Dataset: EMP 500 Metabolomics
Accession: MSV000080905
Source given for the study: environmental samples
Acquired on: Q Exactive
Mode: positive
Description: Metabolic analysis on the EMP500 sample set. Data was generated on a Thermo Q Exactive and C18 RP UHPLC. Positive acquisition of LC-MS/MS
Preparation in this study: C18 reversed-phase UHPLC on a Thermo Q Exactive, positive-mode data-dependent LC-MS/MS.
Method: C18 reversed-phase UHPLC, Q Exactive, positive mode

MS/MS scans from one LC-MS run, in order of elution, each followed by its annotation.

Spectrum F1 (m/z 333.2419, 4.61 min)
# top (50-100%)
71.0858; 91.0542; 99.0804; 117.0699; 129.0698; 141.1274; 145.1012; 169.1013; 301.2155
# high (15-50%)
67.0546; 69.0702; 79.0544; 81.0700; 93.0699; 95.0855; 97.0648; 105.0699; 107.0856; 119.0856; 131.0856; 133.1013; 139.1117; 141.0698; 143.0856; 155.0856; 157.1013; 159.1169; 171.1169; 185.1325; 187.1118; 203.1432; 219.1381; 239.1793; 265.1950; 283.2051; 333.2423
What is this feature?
Composition C21H33O3+; not identified further.
Peak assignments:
67.0546 = C5H7+
69.0702 = C5H9+
71.0858 = C5H11+
79.0544 = C6H7+
81.0700 = C6H9+
91.0542 = C7H7+
93.0699 = C7H9+
95.0855 = C7H11+
97.0648 = C6H9O+
99.0804 = C6H11O+
105.0699 = C8H9+
107.0856 = C8H11+
117.0699 = C9H9+
119.0856 = C9H11+
129.0698 = C10H9+
131.0856 = C10H11+
133.1013 = C10H13+
139.1117 = C9H15O+
141.0698 = C11H9+
141.1274 = C9H17O+
143.0856 = C11H11+
145.1012 = C11H13+
155.0856 = C12H11+
157.1013 = C12H13+
159.1169 = C12H15+
169.1013 = C13H13+
171.1169 = C13H15+
185.1325 = C14H17+
187.1118 = C13H15O+
203.1432 = C14H19O+
219.1381 = C14H19O2+
239.1793 = C18H23+
265.1950 = C20H25+
283.2051 = C20H27O+
301.2155 = C20H29O2+
333.2423 = C21H33O3+ precursor

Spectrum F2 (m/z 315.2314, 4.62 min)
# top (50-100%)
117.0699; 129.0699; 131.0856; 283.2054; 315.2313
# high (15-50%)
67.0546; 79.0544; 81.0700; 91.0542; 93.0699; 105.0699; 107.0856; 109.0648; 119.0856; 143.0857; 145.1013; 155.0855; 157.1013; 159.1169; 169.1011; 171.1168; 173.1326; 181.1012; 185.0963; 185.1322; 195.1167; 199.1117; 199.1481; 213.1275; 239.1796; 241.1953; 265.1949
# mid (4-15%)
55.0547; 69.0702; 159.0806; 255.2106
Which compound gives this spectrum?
Composition C21H31O2+; not identified further.
Peak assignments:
55.0547 = C4H7+
67.0546 = C5H7+
69.0702 = C5H9+
79.0544 = C6H7+
81.0700 = C6H9+
91.0542 = C7H7+
93.0699 = C7H9+
105.0699 = C8H9+
107.0856 = C8H11+
109.0648 = C7H9O+
117.0699 = C9H9+
119.0856 = C9H11+
129.0699 = C10H9+
131.0856 = C10H11+
143.0857 = C11H11+
145.1013 = C11H13+
155.0855 = C12H11+
157.1013 = C12H13+
159.0806 = C11H11O+
159.1169 = C12H15+
169.1011 = C13H13+
171.1168 = C13H15+
173.1326 = C13H17+
185.0963 = C13H13O+
185.1322 = C14H17+
199.1117 = C14H15O+
199.1481 = C15H19+
213.1275 = C15H17O+
239.1796 = C18H23+
241.1953 = C18H25+
255.2106 = C19H27+
265.1949 = C20H25+
283.2054 = C20H27O+
315.2313 = C21H31O2+ precursor

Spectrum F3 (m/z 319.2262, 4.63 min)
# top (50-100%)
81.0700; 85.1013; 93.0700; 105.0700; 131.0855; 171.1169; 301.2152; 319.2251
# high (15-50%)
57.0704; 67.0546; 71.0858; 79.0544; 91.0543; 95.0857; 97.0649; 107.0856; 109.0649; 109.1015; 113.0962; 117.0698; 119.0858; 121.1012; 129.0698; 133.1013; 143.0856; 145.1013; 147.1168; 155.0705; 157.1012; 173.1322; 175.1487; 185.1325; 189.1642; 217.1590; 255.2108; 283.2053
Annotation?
Composition C20H31O3+; not identified further.
Peak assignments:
57.0704 = C4H9+
67.0546 = C5H7+
71.0858 = C5H11+
79.0544 = C6H7+
81.0700 = C6H9+
85.1013 = C6H13+
91.0543 = C7H7+
93.0700 = C7H9+
95.0857 = C7H11+
97.0649 = C6H9O+
105.0700 = C8H9+
107.0856 = C8H11+
109.0649 = C7H9O+
109.1015 = C8H13+
113.0962 = C7H13O+
117.0698 = C9H9+
119.0858 = C9H11+
121.1012 = C9H13+
129.0698 = C10H9+
131.0855 = C10H11+
133.1013 = C10H13+
143.0856 = C11H11+
145.1013 = C11H13+
147.1168 = C11H15+
155.0705 = C8H11O3+
157.1012 = C12H13+
171.1169 = C13H15+
173.1322 = C13H17+
175.1487 = C13H19+
185.1325 = C14H17+
189.1642 = C14H21+
217.1590 = C15H21O+
255.2108 = C19H27+
283.2053 = C20H27O+
301.2152 = C20H29O2+
319.2251 = C20H31O3+ precursor

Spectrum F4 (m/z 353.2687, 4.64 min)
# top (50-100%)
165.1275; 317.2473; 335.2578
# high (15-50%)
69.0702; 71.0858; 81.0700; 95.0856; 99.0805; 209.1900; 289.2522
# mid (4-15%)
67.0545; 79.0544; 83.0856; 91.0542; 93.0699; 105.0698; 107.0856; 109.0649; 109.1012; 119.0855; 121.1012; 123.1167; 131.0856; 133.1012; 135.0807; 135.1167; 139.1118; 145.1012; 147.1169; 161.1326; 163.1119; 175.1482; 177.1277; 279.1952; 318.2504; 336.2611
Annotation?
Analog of FA 18:2;O; mass difference +56.0262, +C3H4O. That gives C21H36O4 ([M+H]+). The scaffold is a hypothesis.
Peak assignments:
67.0545 = C5H7+
69.0702 = C5H9+
71.0858 = C5H11+
79.0544 = C6H7+
81.0700 = C6H9+
83.0856 = C6H11+
91.0542 = C7H7+
93.0699 = C7H9+
95.0856 = C7H11+
99.0805 = C6H11O+
105.0698 = C8H9+
107.0856 = C8H11+
109.1012 = C8H13+
119.0855 = C9H11+
121.1012 = C9H13+
123.1167 = C9H15+
131.0856 = C10H11+
133.1012 = C10H13+
135.0807 = C9H11O+
135.1167 = C10H15+
139.1118 = C9H15O+
145.1012 = C11H13+
147.1169 = C11H15+
161.1326 = C12H17+
163.1119 = C11H15O+
165.1275 = C11H17O+
177.1277 = C12H17O+
289.2522 = C20H33O+
317.2473 = C21H33O2+
335.2578 = C21H35O3+

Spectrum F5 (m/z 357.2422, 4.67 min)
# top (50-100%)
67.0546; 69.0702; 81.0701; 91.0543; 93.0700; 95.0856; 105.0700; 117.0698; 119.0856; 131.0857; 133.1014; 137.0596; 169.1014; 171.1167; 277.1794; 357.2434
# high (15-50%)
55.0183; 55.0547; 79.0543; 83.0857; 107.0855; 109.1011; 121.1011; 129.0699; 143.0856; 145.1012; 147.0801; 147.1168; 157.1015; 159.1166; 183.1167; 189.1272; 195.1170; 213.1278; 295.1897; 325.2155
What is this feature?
Composition C23H33O3+; not identified further.
Peak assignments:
55.0183 = C3H3O+
55.0547 = C4H7+
67.0546 = C5H7+
69.0702 = C5H9+
79.0543 = C6H7+
81.0701 = C6H9+
83.0857 = C6H11+
91.0543 = C7H7+
93.0700 = C7H9+
95.0856 = C7H11+
105.0700 = C8H9+
107.0855 = C8H11+
109.1011 = C8H13+
117.0698 = C9H9+
119.0856 = C9H11+
121.1011 = C9H13+
129.0699 = C10H9+
131.0857 = C10H11+
133.1014 = C10H13+
137.0596 = C8H9O2+
143.0856 = C11H11+
145.1012 = C11H13+
147.0801 = C10H11O+
147.1168 = C11H15+
157.1015 = C12H13+
159.1166 = C12H15+
169.1014 = C13H13+
171.1167 = C13H15+
183.1167 = C14H15+
189.1272 = C13H17O+
195.1170 = C15H15+
213.1278 = C15H17O+
277.1794 = C17H25O3+
325.2155 = C22H29O2+
357.2434 = C23H33O3+ precursor

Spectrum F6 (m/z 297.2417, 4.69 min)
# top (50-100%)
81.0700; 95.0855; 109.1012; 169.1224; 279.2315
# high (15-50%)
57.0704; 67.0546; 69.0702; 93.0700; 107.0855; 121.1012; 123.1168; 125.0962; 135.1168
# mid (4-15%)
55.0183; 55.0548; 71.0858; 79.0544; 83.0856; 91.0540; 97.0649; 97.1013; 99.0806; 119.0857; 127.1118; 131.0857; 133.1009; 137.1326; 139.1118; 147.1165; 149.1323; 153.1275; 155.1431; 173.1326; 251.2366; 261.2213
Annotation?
Composition C18H33O3+; not identified further.
Peak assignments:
55.0183 = C3H3O+
55.0548 = C4H7+
57.0704 = C4H9+
67.0546 = C5H7+
69.0702 = C5H9+
71.0858 = C5H11+
79.0544 = C6H7+
81.0700 = C6H9+
83.0856 = C6H11+
91.0540 = C7H7+
93.0700 = C7H9+
95.0855 = C7H11+
97.0649 = C6H9O+
97.1013 = C7H13+
99.0806 = C6H11O+
107.0855 = C8H11+
109.1012 = C8H13+
119.0857 = C9H11+
121.1012 = C9H13+
123.1168 = C9H15+
125.0962 = C8H13O+
127.1118 = C8H15O+
131.0857 = C10H11+
133.1009 = C10H13+
135.1168 = C10H15+
137.1326 = C10H17+
139.1118 = C9H15O+
147.1165 = C11H15+
149.1323 = C11H17+
153.1275 = C10H17O+
155.1431 = C10H19O+
169.1224 = C10H17O2+
251.2366 = C17H31O+
261.2213 = C18H29O+
279.2315 = C18H31O2+

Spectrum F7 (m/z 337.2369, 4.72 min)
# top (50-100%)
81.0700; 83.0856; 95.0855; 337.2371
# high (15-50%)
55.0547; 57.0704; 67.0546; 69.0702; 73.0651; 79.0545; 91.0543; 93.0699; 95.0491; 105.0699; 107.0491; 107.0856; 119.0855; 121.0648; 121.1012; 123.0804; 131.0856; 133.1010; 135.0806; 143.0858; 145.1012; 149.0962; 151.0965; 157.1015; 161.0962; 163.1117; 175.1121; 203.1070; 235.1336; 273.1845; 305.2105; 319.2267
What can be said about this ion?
Composition C20H33O4+; not identified further.
Peak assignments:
55.0547 = C4H7+
57.0704 = C4H9+
67.0546 = C5H7+
69.0702 = C5H9+
73.0651 = C4H9O+
79.0545 = C6H7+
81.0700 = C6H9+
83.0856 = C6H11+
91.0543 = C7H7+
93.0699 = C7H9+
95.0491 = C6H7O+
95.0855 = C7H11+
105.0699 = C8H9+
107.0491 = C7H7O+
107.0856 = C8H11+
119.0855 = C9H11+
121.0648 = C8H9O+
121.1012 = C9H13+
123.0804 = C8H11O+
131.0856 = C10H11+
133.1010 = C10H13+
135.0806 = C9H11O+
143.0858 = C11H11+
145.1012 = C11H13+
149.0962 = C10H13O+
151.0965 = C6H15O4+
157.1015 = C12H13+
161.0962 = C11H13O+
163.1117 = C11H15O+
175.1121 = C12H15O+
235.1336 = C14H19O3+
273.1845 = C18H25O2+
305.2105 = C19H29O3+
319.2267 = C20H31O3+
337.2371 = C20H33O4+ precursor

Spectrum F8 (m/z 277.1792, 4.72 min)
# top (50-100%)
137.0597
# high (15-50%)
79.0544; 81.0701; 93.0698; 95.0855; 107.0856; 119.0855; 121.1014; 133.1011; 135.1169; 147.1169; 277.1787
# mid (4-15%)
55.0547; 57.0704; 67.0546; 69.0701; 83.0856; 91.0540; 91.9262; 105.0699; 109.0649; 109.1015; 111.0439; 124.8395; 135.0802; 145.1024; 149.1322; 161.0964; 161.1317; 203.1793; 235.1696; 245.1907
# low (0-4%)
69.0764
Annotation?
Composition C17H25O3+; not identified further.
Peak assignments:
55.0547 = C4H7+
57.0704 = C4H9+
67.0546 = C5H7+
69.0701 = C5H9+
79.0544 = C6H7+
81.0701 = C6H9+
83.0856 = C6H11+
91.0540 = C7H7+
93.0698 = C7H9+
95.0855 = C7H11+
105.0699 = C8H9+
107.0856 = C8H11+
109.0649 = C7H9O+
109.1015 = C8H13+
111.0439 = C6H7O2+
119.0855 = C9H11+
121.1014 = C9H13+
133.1011 = C10H13+
135.0802 = C9H11O+
135.1169 = C10H15+
137.0597 = C8H9O2+
147.1169 = C11H15+
149.1322 = C11H17+
161.0964 = C11H13O+
161.1317 = C12H17+
203.1793 = C15H23+
235.1696 = C15H23O2+
277.1787 = C17H25O3+ precursor

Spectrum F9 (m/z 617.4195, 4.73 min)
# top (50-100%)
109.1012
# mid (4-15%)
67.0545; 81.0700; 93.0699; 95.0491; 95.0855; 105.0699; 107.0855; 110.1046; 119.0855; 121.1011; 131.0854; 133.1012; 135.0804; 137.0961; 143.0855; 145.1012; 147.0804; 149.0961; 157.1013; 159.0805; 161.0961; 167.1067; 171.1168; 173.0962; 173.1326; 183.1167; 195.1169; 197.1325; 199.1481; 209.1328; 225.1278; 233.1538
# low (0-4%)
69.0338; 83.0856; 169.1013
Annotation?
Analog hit: Fucoxanthin | CC(=O)OC1CC(C)(C)C(=C=CC(C)=CC=CC(C)=CC=CC=C(C)C=CC=C(C)C(=O)CC23OC2(C)CC(O)CC3(C)C)C(C)(O)C1 | [M+H]+ | delta -42.0106 | -C2H2O. Formula C40H56O5, [M+H]+. Reads as an acetyl group removed. The link is tentative.
Peak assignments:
67.0545 = C5H7+
69.0338 = C4H5O+
81.0700 = C6H9+
83.0856 = C6H11+
93.0699 = C7H9+
95.0491 = C6H7O+
95.0855 = C7H11+
105.0699 = C8H9+
107.0855 = C8H11+
109.1012 = C8H13+
119.0855 = C9H11+
121.1011 = C9H13+
131.0854 = C10H11+
133.1012 = C10H13+
135.0804 = C9H11O+
137.0961 = C9H13O+
143.0855 = C11H11+
145.1012 = C11H13+
147.0804 = C10H11O+
149.0961 = C10H13O+
157.1013 = C12H13+
159.0805 = C11H11O+
161.0961 = C11H13O+
169.1013 = C13H13+
171.1168 = C13H15+
173.0962 = C12H13O+
173.1326 = C13H17+
183.1167 = C14H15+
195.1169 = C15H15+
197.1325 = C15H17+
209.1328 = C16H17+

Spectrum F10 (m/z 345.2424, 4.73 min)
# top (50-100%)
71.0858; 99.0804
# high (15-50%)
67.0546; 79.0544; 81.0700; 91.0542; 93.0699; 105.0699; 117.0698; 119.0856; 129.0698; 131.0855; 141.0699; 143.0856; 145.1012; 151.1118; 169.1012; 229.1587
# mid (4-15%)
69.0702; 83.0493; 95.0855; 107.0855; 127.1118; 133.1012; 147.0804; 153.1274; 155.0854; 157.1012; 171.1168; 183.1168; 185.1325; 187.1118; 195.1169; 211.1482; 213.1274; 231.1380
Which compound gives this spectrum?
Composition C22H33O3+; not identified further.
Peak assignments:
67.0546 = C5H7+
69.0702 = C5H9+
71.0858 = C5H11+
79.0544 = C6H7+
81.0700 = C6H9+
83.0493 = C5H7O+
91.0542 = C7H7+
93.0699 = C7H9+
95.0855 = C7H11+
99.0804 = C6H11O+
105.0699 = C8H9+
107.0855 = C8H11+
117.0698 = C9H9+
119.0856 = C9H11+
127.1118 = C8H15O+
129.0698 = C10H9+
131.0855 = C10H11+
133.1012 = C10H13+
141.0699 = C11H9+
143.0856 = C11H11+
145.1012 = C11H13+
147.0804 = C10H11O+
151.1118 = C10H15O+
153.1274 = C10H17O+
155.0854 = C12H11+
157.1012 = C12H13+
169.1012 = C13H13+
171.1168 = C13H15+
183.1168 = C14H15+
185.1325 = C14H17+
187.1118 = C13H15O+
211.1482 = C16H19+
213.1274 = C15H17O+
229.1587 = C16H21O+
231.1380 = C15H19O2+

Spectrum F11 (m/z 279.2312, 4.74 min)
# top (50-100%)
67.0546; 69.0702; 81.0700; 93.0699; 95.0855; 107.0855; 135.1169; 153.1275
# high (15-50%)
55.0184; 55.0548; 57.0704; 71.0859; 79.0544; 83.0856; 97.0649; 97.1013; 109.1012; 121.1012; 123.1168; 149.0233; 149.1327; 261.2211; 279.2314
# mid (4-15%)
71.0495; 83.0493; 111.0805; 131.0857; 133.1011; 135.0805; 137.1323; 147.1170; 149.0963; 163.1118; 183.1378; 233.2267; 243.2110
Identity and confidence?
Composition C18H31O2+; not identified further.
Peak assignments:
55.0184 = C3H3O+
55.0548 = C4H7+
57.0704 = C4H9+
67.0546 = C5H7+
69.0702 = C5H9+
71.0495 = C4H7O+
71.0859 = C5H11+
79.0544 = C6H7+
81.0700 = C6H9+
83.0493 = C5H7O+
83.0856 = C6H11+
93.0699 = C7H9+
95.0855 = C7H11+
97.0649 = C6H9O+
97.1013 = C7H13+
107.0855 = C8H11+
109.1012 = C8H13+
111.0805 = C7H11O+
121.1012 = C9H13+
123.1168 = C9H15+
131.0857 = C10H11+
133.1011 = C10H13+
135.0805 = C9H11O+
135.1169 = C10H15+
137.1323 = C10H17+
147.1170 = C11H15+
149.0963 = C10H13O+
149.1327 = C11H17+
153.1275 = C10H17O+
163.1118 = C11H15O+
183.1378 = C11H19O2+
233.2267 = C17H29+
243.2110 = C18H27+
261.2211 = C18H29O+
279.2314 = C18H31O2+ precursor

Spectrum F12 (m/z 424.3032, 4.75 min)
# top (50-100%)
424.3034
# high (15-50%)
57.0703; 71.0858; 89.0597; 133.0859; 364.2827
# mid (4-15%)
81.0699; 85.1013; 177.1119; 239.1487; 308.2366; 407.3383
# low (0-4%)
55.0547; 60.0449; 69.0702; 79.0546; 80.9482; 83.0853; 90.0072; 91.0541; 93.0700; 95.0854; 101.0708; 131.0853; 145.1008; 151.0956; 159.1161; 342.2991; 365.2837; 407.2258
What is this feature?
Ion C22H43NNaO5+; neutral C22H43NO5, RDBE 2; structure open.
Peak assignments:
57.0703 = C4H9+
69.0702 = C5H9+
71.0858 = C5H11+
81.0699 = C6H9+
85.1013 = C6H13+
95.0854 = C7H11+
364.2827 = C20H39NNaO3+
424.3034 = C22H43NNaO5+ precursor
